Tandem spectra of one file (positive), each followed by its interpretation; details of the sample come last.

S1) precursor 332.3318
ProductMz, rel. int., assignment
91.0542, 1000, C7H7+
240.2690, 301, C16H34N+
332.3318, 344, C23H42N+ precursor
-> Benzyl-dimethyl-tetradecylammonium, CCCCCCCCCCCCCC[N+](C)(C)Cc1ccccc1 or a close isomer (C23H42N, [M]+). Class: Benzene and substituted derivatives. It comes off at 604 s.
Ranked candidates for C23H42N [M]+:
97% Benzyl-dimethyl-tetradecylammonium, CCCCCCCCCCCCCC[N+](C)(C)Cc1ccccc1
3% none of these

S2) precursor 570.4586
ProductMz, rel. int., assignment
87.0438, 47, C4H7O2+
89.0594, 1000, C4H9O2+
131.0700, 13, 
133.0856, 601, C6H13O3+
177.1120, 131, C8H17O4+
195.1223, 12, 
221.1384, 35, 
239.1491, 20, 
265.1644, 17, 
283.1753, 37, 
327.2021, 28, 
371.2279, 383, C16H35O9+
570.4666, 14, 
-> Ion C29H64NO9+, likely [M+NH4]+ of C29H60O9; structure open. Class: Organooxygen compounds. It comes off at 610 s.
Ranked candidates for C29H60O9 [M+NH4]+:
26% CCCCCCCCCCCC(C)OCCOCCOCCOCCOCCOCCOCCOCCO
14% CCCCCCCCCCCCCOCCOCCOCCOCCOCCOCCOCCOCCO
4% CCCCCCCCCCC(CC)OCCOCCOCCOCCOCCOCCOCCOCCO (in silico)
3% CCCCCCC(CCCCCC)OCCOCCOCCOCCOCCOCCOCCOCCO (in silico)
53% none of these

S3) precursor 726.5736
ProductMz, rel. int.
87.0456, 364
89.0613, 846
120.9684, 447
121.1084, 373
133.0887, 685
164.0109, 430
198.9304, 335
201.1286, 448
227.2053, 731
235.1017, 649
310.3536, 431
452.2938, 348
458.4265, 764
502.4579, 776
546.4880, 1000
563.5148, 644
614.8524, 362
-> Unknown. It comes off at 596 s.

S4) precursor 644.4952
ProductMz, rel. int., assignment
87.0441, 112, C4H7O2+
89.0597, 1000, C4H9O2+
117.0904, 22, 
133.0861, 620, C6H13O3+
177.1127, 127, C8H17O4+
201.1245, 32, 
221.1394, 23, 
227.2013, 43, C14H27O2+
323.6806, 17, 
340.3215, 23, 
371.2268, 20, 
415.2552, 32, 
459.2827, 228, 
498.3276, 19, 
620.5088, 17, 
-> Ion C32H70NO11+, likely [M+NH4]+ of C32H66O11; structure open. Class: Organooxygen compounds. It comes off at 600 s.
Ranked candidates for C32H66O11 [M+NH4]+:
37% CCCCCCCCCCCCOCCOCCOCCOCCOCCOCCOCCOCCOCCOCCO
6% CC(C)CC(C)CC(CC(C)C)OCCOCCOCCOCCOCCOCCOCCOCCOCCOCCO
4% CCCCCCCCCCC(C)OCCOCCOCCOCCOCCOCCOCCOCCOCCOCCO (in silico)
53% none of these

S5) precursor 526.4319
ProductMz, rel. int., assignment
71.0854, 13, 
86.0598, 67, 
87.0437, 31, 
89.0594, 1000, 
116.0702, 77, 
131.0702, 14, 
133.0856, 646, 
151.0963, 12, 
177.1119, 126, 
195.1227, 18, 
221.1382, 28, 
239.1490, 36, 
283.1756, 43, C12H27O7+
313.2748, 35, 
327.1565, 11, 
327.2017, 548, C14H31O8+
327.2476, 13, 
-> Ion C27H60NO8+, likely [M+NH4]+ of C27H56O8; structure open. Class: Organooxygen compounds. It comes off at 608 s.
Ranked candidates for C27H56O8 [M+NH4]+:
19% CCCCCCCCCCCCCOCCOCCOCCOCCOCCOCCOCCO
10% CCCCCCCCCCCC(C)OCCOCCOCCOCCOCCOCCOCCO (in silico)
71% none of these

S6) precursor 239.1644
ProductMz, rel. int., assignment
55.0543, 740, C4H7+
57.0699, 312, C4H9+
67.0543, 287, C5H7+
69.0699, 253, C5H9+
71.0492, 249, C4H7O+
79.0543, 243, C6H7+
81.0699, 644, C6H9+
83.0492, 1000, C5H7O+
91.0543, 100, C7H7+
93.0700, 218, C7H9+
95.0856, 258, C7H11+
97.0649, 467, C6H9O+
99.0442, 178, C5H7O2+
105.0701, 92, C8H9+
107.0857, 147, C8H11+
123.1171, 338, C9H15+
127.0393, 143, C6H7O3+
141.0550, 101, C7H9O3+
-> Composition C14H23O3+; not identified further. It comes off at 601 s.

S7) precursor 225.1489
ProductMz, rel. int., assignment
55.0542, 928, C4H7+
57.0698, 601, C4H9+
67.0542, 531, C5H7+
69.0698, 299, C5H9+
71.0490, 475, C4H7O+
79.0541, 404, C6H7+
81.0698, 521, C6H9+
83.0491, 1000, C5H7O+
83.0855, 109, C6H11+
91.0542, 136, C7H7+
93.0698, 296, C7H9+
95.0855, 275, C7H11+
97.0648, 945, C6H9O+
99.0440, 204, C5H7O2+
105.0698, 97, C8H9+
107.0855, 213, C8H11+
109.1012, 439, C8H13+
127.0391, 107, 
-> Level 3: related to the [M+H]+ ion of Jasmonic acid, CCC=CCC1C(=O)CCC1CC(=O)O, with +CH2 (+14.0157 Da). So [M+H]+ of C13H20O3. The formula is firmer than the structure. It comes off at 593 s.

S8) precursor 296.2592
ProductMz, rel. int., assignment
57.0698, 266, C4H9+
67.0542, 818, C5H7+
69.0698, 222, C5H9+
72.0806, 116, C4H10N+
79.0541, 156, C6H7+
81.0698, 1000, C6H9+
83.0854, 223, C6H11+
85.1011, 111, C6H13+
93.0699, 255, C7H9+
95.0855, 909, C7H11+
107.0856, 170, C8H11+
109.1012, 452, C8H13+
111.0805, 136, C7H11O+
121.1011, 195, C9H13+
123.1169, 167, C9H15+
133.1010, 137, C10H13+
135.1170, 129, C10H15+
279.2336, 147, 
-> Composition C18H34NO2+; not identified further. It comes off at 589 s.

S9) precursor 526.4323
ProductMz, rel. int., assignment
87.0437, 33, 
89.0594, 1000, 
116.0706, 21, 
130.0861, 24, 
133.0857, 647, 
177.1121, 111, 
183.1740, 13, 
195.1220, 17, 
221.1381, 33, 
239.1492, 36, 
283.1762, 42, C12H27O7+
299.2579, 12, 
313.2745, 21, 
327.1562, 12, 
327.2017, 539, C14H31O8+
-> Ion C27H60NO8+, likely [M+NH4]+ of C27H56O8; structure open. Class: Organooxygen compounds. It comes off at 603 s.
Ranked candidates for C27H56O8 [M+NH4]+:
19% CCCCCCCCCCCCCOCCOCCOCCOCCOCCOCCOCCO
10% CCCCCCCCCCCC(C)OCCOCCOCCOCCOCCOCCOCCO (in silico)
71% none of these

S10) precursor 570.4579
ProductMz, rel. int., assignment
87.0436, 52, C4H7O2+
89.0593, 1000, C4H9O2+
133.0855, 604, C6H13O3+
177.1119, 127, C8H17O4+
221.1379, 27, 
239.1483, 17, 
283.1751, 39, 
327.2013, 38, 
371.2279, 395, C16H35O9+
-> Ion C29H64NO9+, likely [M+NH4]+ of C29H60O9; structure open. Class: Organooxygen compounds. It comes off at 615 s.
Ranked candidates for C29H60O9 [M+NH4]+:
26% CCCCCCCCCCCC(C)OCCOCCOCCOCCOCCOCCOCCOCCO
14% CCCCCCCCCCCCCOCCOCCOCCOCCOCCOCCOCCOCCO
4% CCCCCCCCCCC(CC)OCCOCCOCCOCCOCCOCCOCCOCCO (in silico)
3% CCCCCCC(CCCCCC)OCCOCCOCCOCCOCCOCCOCCOCCO (in silico)
53% none of these

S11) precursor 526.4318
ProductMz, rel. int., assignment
71.0854, 27, 
73.0647, 15, 
85.1010, 14, 
87.0439, 37, 
89.0596, 1000, 
131.0701, 15, 
133.0859, 595, 
151.0968, 13, 
177.1122, 115, 
183.1742, 21, 
221.1383, 19, 
239.1490, 42, C10H23O6+
283.1756, 38, 
312.2901, 14, 
327.2017, 490, C14H31O8+
327.2474, 13, 
348.2745, 13, 
390.3229, 12, 
-> Ion C27H60NO8+, likely [M+NH4]+ of C27H56O8; structure open. Class: Organooxygen compounds. It comes off at 592 s.
Ranked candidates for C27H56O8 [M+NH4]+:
19% CCCCCCCCCCCCCOCCOCCOCCOCCOCCOCCOCCO
10% CCCCCCCCCCCC(C)OCCOCCOCCOCCOCCOCCOCCO (in silico)
71% none of these

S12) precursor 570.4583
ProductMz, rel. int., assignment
87.0437, 51, C4H7O2+
89.0593, 1000, C4H9O2+
131.0697, 15, 
133.0855, 600, C6H13O3+
177.1119, 141, C8H17O4+
183.1740, 18, 
195.1227, 15, 
221.1380, 24, 
239.1482, 20, 
265.1668, 12, 
283.1755, 37, 
285.2429, 15, 
327.2011, 46, C14H31O8+
371.2278, 396, C16H35O9+
-> Ion C29H64NO9+, likely [M+NH4]+ of C29H60O9; structure open. Class: Organooxygen compounds. It comes off at 599 s.
Ranked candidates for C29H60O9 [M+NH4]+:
26% CCCCCCCCCCCC(C)OCCOCCOCCOCCOCCOCCOCCOCCO
14% CCCCCCCCCCCCCOCCOCCOCCOCCOCCOCCOCCOCCO
4% CCCCCCCCCCC(CC)OCCOCCOCCOCCOCCOCCOCCOCCO (in silico)
3% CCCCCCC(CCCCCC)OCCOCCOCCOCCOCCOCCOCCOCCO (in silico)
53% none of these

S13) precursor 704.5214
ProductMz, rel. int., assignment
81.0710, 112, 
83.0867, 62, 
85.1024, 28, 
89.0610, 126, 
95.0869, 137, 
97.1026, 43, 
107.0871, 19, 
109.1028, 68, 
121.1031, 34, 
123.1188, 28, 
133.0881, 71, 
135.1190, 41, 
149.1350, 21, 
294.2849, 41, 
313.2804, 26, 
325.2802, 24, 
563.3593, 26, 
563.5149, 1000, C33H72O4P+
-> Composition C38H75NO8P+; not identified further. Class: Glycerophospholipids. It comes off at 612 s.

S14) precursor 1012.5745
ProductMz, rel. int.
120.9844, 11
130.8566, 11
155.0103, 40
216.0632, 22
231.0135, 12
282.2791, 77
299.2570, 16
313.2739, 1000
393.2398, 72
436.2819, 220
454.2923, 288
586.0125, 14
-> Unassigned. It comes off at 616 s.

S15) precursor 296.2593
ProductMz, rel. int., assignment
57.0699, 1000, C4H9+
67.0542, 628, C5H7+
69.0698, 517, C5H9+
79.0542, 263, C6H7+
81.0698, 722, C6H9+
91.0542, 93, C7H7+
93.0699, 396, C7H9+
95.0855, 663, C7H11+
97.0648, 138, C6H9O+
107.0856, 235, C8H11+
109.1012, 425, C8H13+
119.0857, 126, C9H11+
121.1013, 322, C9H13+
123.1169, 125, C9H15+
135.1171, 219, C10H15+
139.1120, 164, C9H15O+
169.1228, 121, C10H17O2+
279.2332, 146, C18H31O2+
-> Composition C18H34NO2+; not identified further. It comes off at 596 s.

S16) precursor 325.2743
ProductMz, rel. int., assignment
67.0542, 432, C5H7+
69.0698, 1000, C5H9+
79.0542, 236, C6H7+
81.0698, 555, C6H9+
83.0855, 575, C6H11+
85.0647, 252, C5H9O+
91.0545, 109, C7H7+
93.0699, 312, C7H9+
95.0855, 656, C7H11+
97.0646, 95, C6H9O+
97.1012, 397, C7H13+
107.0856, 216, C8H11+
109.1012, 260, C8H13+
121.1013, 246, C9H13+
135.1170, 259, C10H15+
149.1324, 130, C11H17+
209.1178, 142, 
325.2734, 325, C20H37O3+ precursor
-> Composition C20H37O3+; not identified further. Class: Glycerolipids. It comes off at 585 s.

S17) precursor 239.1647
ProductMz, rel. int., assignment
55.0541, 727, C4H7+
57.0698, 282, C4H9+
67.0540, 280, C5H7+
69.0697, 233, C5H9+
71.0490, 231, C4H7O+
79.0541, 229, C6H7+
81.0697, 630, C6H9+
83.0490, 1000, C5H7O+
91.0541, 88, C7H7+
93.0697, 204, C7H9+
95.0854, 229, C7H11+
97.0646, 420, C6H9O+
99.0439, 173, C5H7O2+
105.0698, 84, C8H9+
107.0854, 131, C8H11+
123.1167, 326, C9H15+
127.0389, 129, C6H7O3+
141.0547, 99, C7H9O3+
-> Composition C14H23O3+; not identified further. It comes off at 608 s.

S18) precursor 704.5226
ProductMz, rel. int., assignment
81.0710, 85, 
83.0867, 66, 
85.1024, 31, 
89.0610, 115, 
93.0710, 18, 
95.0869, 131, 
97.1026, 37, 
109.1028, 61, 
121.1030, 30, 
123.1186, 22, 
133.0881, 65, 
135.1190, 35, 
251.2412, 22, 
294.2850, 39, 
313.2815, 29, 
325.2805, 24, 
563.3588, 24, 
563.5151, 1000, C33H72O4P+
-> Composition C38H75NO8P+; not identified further. Class: Glycerophospholipids. It comes off at 597 s.

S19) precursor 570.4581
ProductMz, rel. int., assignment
73.0644, 23, 
84.0807, 17, 
85.1007, 21, 
87.0437, 61, C4H7O2+
89.0593, 1000, C4H9O2+
90.0628, 17, 
117.0904, 20, 
133.0854, 625, C6H13O3+
177.1118, 124, C8H17O4+
201.1230, 130, 
202.1262, 50, 
221.1385, 25, 
239.1490, 20, 
283.1746, 29, 
327.2002, 28, 
371.2277, 49, C16H35O9+
412.3251, 43, 
415.2538, 236, 
-> Ion C29H64NO9+, likely [M+NH4]+ of C29H60O9; structure open. Class: Organooxygen compounds. It comes off at 605 s.
Ranked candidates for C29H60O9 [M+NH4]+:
26% CCCCCCCCCCCC(C)OCCOCCOCCOCCOCCOCCOCCOCCO
14% CCCCCCCCCCCCCOCCOCCOCCOCCOCCOCCOCCOCCO
4% CCCCCCCCCCC(CC)OCCOCCOCCOCCOCCOCCOCCOCCO (in silico)
3% CCCCCCC(CCCCCC)OCCOCCOCCOCCOCCOCCOCCOCCO (in silico)
53% none of these

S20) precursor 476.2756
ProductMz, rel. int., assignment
72.0443, 51, 
81.0701, 51, 
89.0601, 58, 
120.9659, 180, 
133.0857, 59, 
145.9976, 85, C2H6NNaO3P+
176.9930, 79, C3H7NaO5P+
195.0031, 215, C3H9NaO6P+
265.0594, 41, 
305.0688, 45, 
313.2748, 548, C19H37O3+
353.2655, 58, C19H38NaO4+
364.1793, 70, 
415.2243, 206, 
433.2346, 1000, C19H39NaO7P+
476.2748, 171, C21H44NNaO7P+ precursor
-> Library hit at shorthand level: LPE 16:0 | C21H44NO7P | [M+Na]+. (lysophosphatidylethanolamine). It comes off at 611 s.

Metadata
Species: Streptomyces coelicolor
MS platform: Orbitrap ID-X
Preparation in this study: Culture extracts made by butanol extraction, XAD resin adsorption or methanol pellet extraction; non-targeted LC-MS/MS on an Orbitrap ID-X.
Method: Orbitrap ID-X LC-MS/MS
Extract: butanol
Title: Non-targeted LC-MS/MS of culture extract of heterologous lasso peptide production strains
